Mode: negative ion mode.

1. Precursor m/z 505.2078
59.014 / 94% [C2H3O2-]
71.014 / 21% [C3H3O2-]
73.029 / 100% [C3H5O2-]
83.014 / 21% [C4H3O2-]
89.024 / 4%
101.024 / 48% [C4H5O3-]
106.042 / 19% [C7H6O-•]
107.050 / 15% [C7H7O-]
113.024 / 14% [C5H5O3-]
119.050 / 6% [C8H7O-]
161.046 / 5% [C6H9O5-]
177.092 / 20% [C11H13O2-]
271.134 / 15% [C17H19O3-]
283.134 / 62% [C18H19O3-]
445.185 / 11%
463.198 / 9% [C24H31O9-]
505.208 / 39% [C26H33O10- (precursor)]
Call: Composition C26H33O10-; not identified further. (p = 0.99). CE 27.5.

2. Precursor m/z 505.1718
59.014 / 5% [C2H3O2-]
93.034 / 17% [C6H5O-]
253.087 / 22% [C16H13O3-]
254.095 / 21% [C16H14O3-•]
265.087 / 26% [C17H13O3-]
266.095 / 24% [C17H14O3-•]
269.119 / 14% [C17H17O3-]
295.098 / 10% [C18H15O4-]
307.097 / 8% [C19H15O4-]
313.108 / 100% [C18H17O5-]
325.108 / 45% [C19H17O5-]
343.118 / 20%
505.172 / 56% [C25H29O11- (precursor)]
Call: Ion C25H29O11-, likely [M-H]- of C25H30O11; structure open. Class: 2-arylbenzofuran flavonoids. (p = 0.97). CE 27.5.

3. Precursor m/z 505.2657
59.014 / 100% [C2H3O2-]
71.014 / 6% [C3H3O2-]
89.024 / 5% [C3H5O3-]
101.025 / 5% [C4H5O3-]
113.024 / 5% [C5H5O3-]
385.223 / 14% [C20H33O7-]
445.245 / 10% [C22H37O9-]
Call: Composition C24H41O11-; not identified further. (p = 0.99). CE 27.5.

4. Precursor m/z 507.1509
59.014 / 8% [C2H3O2-]
253.049 / 14%
268.074 / 17% [C16H12O4-•]
269.045 / 10% [C15H9O5-]
271.171 / 3%
281.045 / 7%
282.054 / 3%
284.070 / 13% [C16H12O5-•]
296.070 / 17% [C17H12O5-•]
297.040 / 74% [C16H9O6-]
297.072 / 4%
312.064 / 47% [C17H12O6-•]
327.087 / 100% [C18H15O6-]
Call: Ion C24H27O12-, likely [M-H]- of C24H28O12; structure open. (p = 0.96). CE 27.5.

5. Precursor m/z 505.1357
87.009 / 40% [C3H3O3-]
119.050 / 10% [C8H7O-]
121.029 / 8% [C7H5O2-]
122.037 / 10% [C7H6O2-•]
123.045 / 10% [C7H7O2-]
130.999 / 9% [C4H3O5-]
147.045 / 6% [C9H7O2-]
165.055 / 6%
175.040 / 25% [C10H7O3-]
176.047 / 25% [C10H8O3-•]
191.071 / 66% [C11H11O3-]
192.042 / 7%
193.051 / 8% [C10H9O4-]
207.066 / 18% [C11H11O4-]
271.099 / 8% [C16H15O4-]
298.084 / 6%
445.113 / 23%
505.136 / 100% [C24H25O12- (precursor)]
Call: Composition C24H25O12-; not identified further. (p = 0.98). CE 27.5.

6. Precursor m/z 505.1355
59.014 / 40% [C2H3O2-]
71.014 / 19% [C3H3O2-]
85.029 / 5% [C4H5O2-]
89.024 / 21% [C3H5O3-]
101.024 / 18% [C4H5O3-]
119.035 / 9% [C4H7O4-]
223.040 / 5%
238.063 / 9%
239.035 / 7%
251.035 / 21%
263.202 / 5%
265.180 / 22%
266.059 / 29% [C16H10O4-•]
281.082 / 20% [C17H13O4-]
299.092 / 58% [C17H15O5-]
325.072 / 100% [C18H13O6-]
445.242 / 9%
505.142 / 4% [C24H25O12- (precursor)]
Call: Ion C24H25O12-, likely [M-H]- of C24H26O12; structure open. (p = 0.97). CE 27.5.

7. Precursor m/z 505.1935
57.034 / 4% [C3H5O-]
59.014 / 38% [C2H3O2-]
71.014 / 22% [C3H3O2-]
72.993 / 5% [C2HO3-]
73.029 / 11% [C3H5O2-]
75.009 / 25% [C2H3O3-]
83.014 / 6% [C4H3O2-]
85.029 / 30% [C4H5O2-]
87.009 / 9% [C3H3O3-]
89.024 / 9% [C3H5O3-]
95.014 / 3% [C5H3O2-]
97.029 / 3% [C5H5O2-]
99.009 / 9% [C4H3O3-]
101.024 / 12% [C4H5O3-]
113.024 / 27% [C5H5O3-]
131.034 / 5% [C5H7O4-]
173.045 / 5% [C7H9O5-]
505.193 / 100% [C22H33O13- (precursor)]
Call: Ion C22H33O13-, likely [M-H]- of C22H34O13; structure open. (p = 0.98). CE 27.5.

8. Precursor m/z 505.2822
59.014 / 23% [C2H3O2-]
71.014 / 4%
133.053 / 29%
134.061 / 47% [C8H8NO-]
139.088 / 8% [C7H11N2O-]
187.051 / 15% [C10H7N2O2-]
230.119 / 7% [C14H16NO2-]
247.145 / 100% [C14H19N2O2-]
257.129 / 4%
273.124 / 36% [C15H17N2O3-]
413.218 / 20%
461.238 / 14%
505.282 / 86% [C29H37N4O4- (precursor)]
Call: Ion C29H37N4O4-, likely [M-H]- of C29H38N4O4; structure open. (p = 0.99). CE 27.5.

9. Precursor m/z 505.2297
59.014 / 30% [C2H3O2-]
71.014 / 26% [C3H3O2-]
73.029 / 9% [C3H5O2-]
83.014 / 4%
85.029 / 11% [C4H5O2-]
89.024 / 13% [C3H5O3-]
99.008 / 4% [C4H3O3-]
101.024 / 34% [C4H5O3-]
113.024 / 13% [C5H5O3-]
131.035 / 9% [C5H7O4-]
161.045 / 13% [C6H9O5-]
313.166 / 18% [C16H25O6-]
445.208 / 100% [C21H33O10-]
Call: Composition C23H37O12-; not identified further. (p = 1.00). CE 27.5.

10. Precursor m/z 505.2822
59.014 / 23% [C2H3O2-]
71.014 / 4%
133.053 / 29%
134.061 / 47% [C8H8NO-]
139.088 / 8% [C7H11N2O-]
187.051 / 15% [C10H7N2O2-]
230.119 / 7% [C14H16NO2-]
247.145 / 100% [C14H19N2O2-]
257.129 / 4%
273.124 / 36% [C15H17N2O3-]
413.218 / 20%
461.238 / 14%
505.282 / 86% [C29H37N4O4- (precursor)]
Call: Ion C29H37N4O4-, likely [M-H]- of C29H38N4O4; structure open. (p = 0.99). CE 27.5.

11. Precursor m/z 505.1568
137.061 / 19% [C8H9O2-]
181.051 / 100% [C9H9O4-]
252.099 / 7%
343.103 / 35% [C15H19O9-]
505.154 / 5% [C21H29O14- (precursor)]
Call: Ion C21H29O14-, likely [M-H]- of C21H30O14; structure open. Class: Organooxygen compounds. (p = 0.98). CE 27.5.

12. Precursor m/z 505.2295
59.014 / 20% [C2H3O2-]
71.014 / 27% [C3H3O2-]
73.029 / 6% [C3H5O2-]
85.029 / 11% [C4H5O2-]
87.009 / 3%
89.024 / 24% [C3H5O3-]
99.009 / 6% [C4H3O3-]
101.024 / 38% [C4H5O3-]
113.024 / 21% [C5H5O3-]
161.045 / 13% [C6H9O5-]
313.166 / 7% [C16H25O6-]
438.226 / 4%
445.208 / 100% [C21H33O10-]
Call: Ion C23H37O12-, likely [M+CH3COO]- of C21H34O10; structure open. Class: Prenol lipids. (p = 0.93). CE 27.5.
Structure candidates for C21H34O10 [M+CH3COO]-, most likely first: 20% CC1(C)C2CC=C(COC3OC(COC4OC(CO)C(O)C4O)C(O)C(O)C3O)C1C2; 17% CC1(C)C2C=C(COC3OC(COC4OCC(O)(CO)C4O)C(O)C(O)C3O)CC1C2; 15% C=C1C(OC2OC(COC3OCC(O)(CO)C3O)C(O)C(O)C2O)CC2CC1C2(C)C; 11% CC1(C)C2CC=C(COC3OC(COC4OCC(O)C(O)C4O)C(O)C(O)C3O)C1C2; 5% CC1(C)C2CC=C(COC3OC(COC4OCC(O)(CO)C4O)C(O)C(O)C3O)C1C2; 32% none of these

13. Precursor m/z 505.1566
59.014 / 95% [C2H3O2-]
71.014 / 47% [C3H3O2-]
73.029 / 72% [C3H5O2-]
83.014 / 16% [C4H3O2-]
85.029 / 18% [C4H5O2-]
89.024 / 16% [C3H5O3-]
97.029 / 10% [C5H5O2-]
101.024 / 62% [C4H5O3-]
113.024 / 30% [C5H5O3-]
123.045 / 50% [C7H7O2-]
124.016 / 12% [C6H4O3-•]
125.024 / 31% [C6H5O3-]
139.040 / 10% [C7H7O3-]
161.046 / 12% [C6H9O5-]
167.035 / 100% [C8H7O4-]
305.088 / 10% [C12H17O9-]
365.109 / 33% [C14H21O11-]
505.153 / 17% [C21H29O14- (precursor)]
Call: Composition C21H29O14-; not identified further. (p = 0.99). CE 27.5.

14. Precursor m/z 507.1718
59.014 / 53% [C2H3O2-]
71.014 / 88% [C3H3O2-]
73.029 / 21% [C3H5O2-]
85.029 / 31% [C4H5O2-]
89.024 / 29% [C3H5O3-]
101.024 / 67% [C4H5O3-]
103.055 / 15% [C8H7-]
106.042 / 13% [C7H6O-•]
109.065 / 27% [C7H9O-]
110.037 / 15% [C6H6O2-•]
113.024 / 46% [C5H5O3-]
121.066 / 100% [C8H9O-]
131.035 / 15% [C5H7O4-]
161.045 / 48% [C6H9O5-]
445.172 / 51% [C20H29O11-]
463.182 / 91% [C20H31O12-]
489.163 / 20% [C21H29O13-]
507.171 / 27% [C21H31O14- (precursor)]
Call: Composition C21H31O14-; not identified further. (p = 0.99). CE 27.5.

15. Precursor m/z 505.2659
59.014 / 45% [C2H3O2-]
71.014 / 10% [C3H3O2-]
89.024 / 19% [C3H5O3-]
95.014 / 2% [C5H3O2-]
101.024 / 18% [C4H5O3-]
113.024 / 9% [C5H5O3-]
119.035 / 3% [C4H7O4-]
130.965 / 2%
219.139 / 7% [C14H19O2-]
263.202 / 10% [C17H27O2-]
265.181 / 23% [C16H25O3-]
281.212 / 3% [C17H29O3-]
283.193 / 8% [C16H27O4-]
299.093 / 3%
301.107 / 4%
325.073 / 8%
445.246 / 9% [C22H37O9-]
505.266 / 100% [C24H41O11- (precursor)]
Call: Composition C24H41O11-; not identified further. (p = 0.93). CE 27.5.

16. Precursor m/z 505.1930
57.034 / 2% [C3H5O-]
59.014 / 38% [C2H3O2-]
71.014 / 21% [C3H3O2-]
72.993 / 6% [C2HO3-]
73.029 / 8% [C3H5O2-]
75.009 / 26% [C2H3O3-]
83.014 / 4% [C4H3O2-]
85.029 / 31% [C4H5O2-]
87.009 / 8% [C3H3O3-]
89.024 / 10% [C3H5O3-]
95.013 / 4% [C5H3O2-]
99.009 / 10% [C4H3O3-]
101.024 / 10% [C4H5O3-]
111.009 / 1% [C5H3O3-]
113.024 / 33% [C5H5O3-]
115.003 / 3% [C4H3O4-]
173.045 / 2%
505.192 / 100% [C22H33O13- (precursor)]
Call: Level 3: related to the [M+HCOO]- ion of a known compound, CC12CCC(C(OC3OC(COC4OCC(O)(CO)C4O)C(O)C(O)C3O)C1)C(C)(C)O2, with -H4 (-4.0313 Da). (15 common, 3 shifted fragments) Ion C22H33O13-, neutral C21H32O11. Reads as four fewer hydrogens (two more double bonds or rings). The formula is firmer than the structure. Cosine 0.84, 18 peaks. CE 27.5.

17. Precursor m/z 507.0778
122.037 / 3%
123.045 / 33% [C7H7O2-]
165.055 / 100% [C9H9O3-]
253.035 / 9% [C11H9O7-]
Call: Best ion formula, uncertain: C22H19O14-. (p = 0.72). CE 27.5.

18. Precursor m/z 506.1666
59.014 / 4% [C2H3O2-]
87.009 / 9% [C3H3O3-]
119.050 / 87% [C8H7O-]
136.077 / 73% [C8H10NO-]
163.040 / 100% [C9H7O3-]
180.067 / 21% [C9H10NO3-]
242.083 / 4% [C14H12NO3-]
325.093 / 31% [C15H17O8-]
Call: Best ion formula, uncertain: C24H28NO11-. (p = 0.86). CE 27.5.

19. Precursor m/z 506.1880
59.014 / 9% [C2H3O2-]
72.009 / 5% [C2H2NO2-]
89.024 / 8% [C3H5O3-]
147.045 / 31% [C9H7O2-]
164.072 / 100% [C9H10NO2-]
181.050 / 5% [C9H9O4-]
341.109 / 22% [C12H21O11-]
506.191 / 3% [C21H32NO13- (precursor)]
Call: The ion is best explained as C21H32NO13-. CE 27.5.

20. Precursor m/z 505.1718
121.029 / 6% [C7H5O2-]
123.045 / 5% [C7H7O2-]
239.071 / 12% [C15H11O3-]
251.070 / 5%
253.086 / 5%
254.094 / 9%
265.088 / 4%
266.094 / 7%
269.118 / 5% [C17H17O3-]
281.082 / 32% [C17H13O4-]
310.085 / 4%
313.108 / 100% [C18H17O5-]
325.108 / 38% [C19H17O5-]
343.118 / 16% [C19H19O6-]
505.171 / 27% [C25H29O11- (precursor)]
Call: Ion C25H29O11-, likely [M-H]- of C25H30O11; structure open. Class: 2-arylbenzofuran flavonoids. (p = 0.97). CE 27.5.

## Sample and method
Source given for the study: Selaginella moellendorffii
Acquired on: Q Exactive
Project: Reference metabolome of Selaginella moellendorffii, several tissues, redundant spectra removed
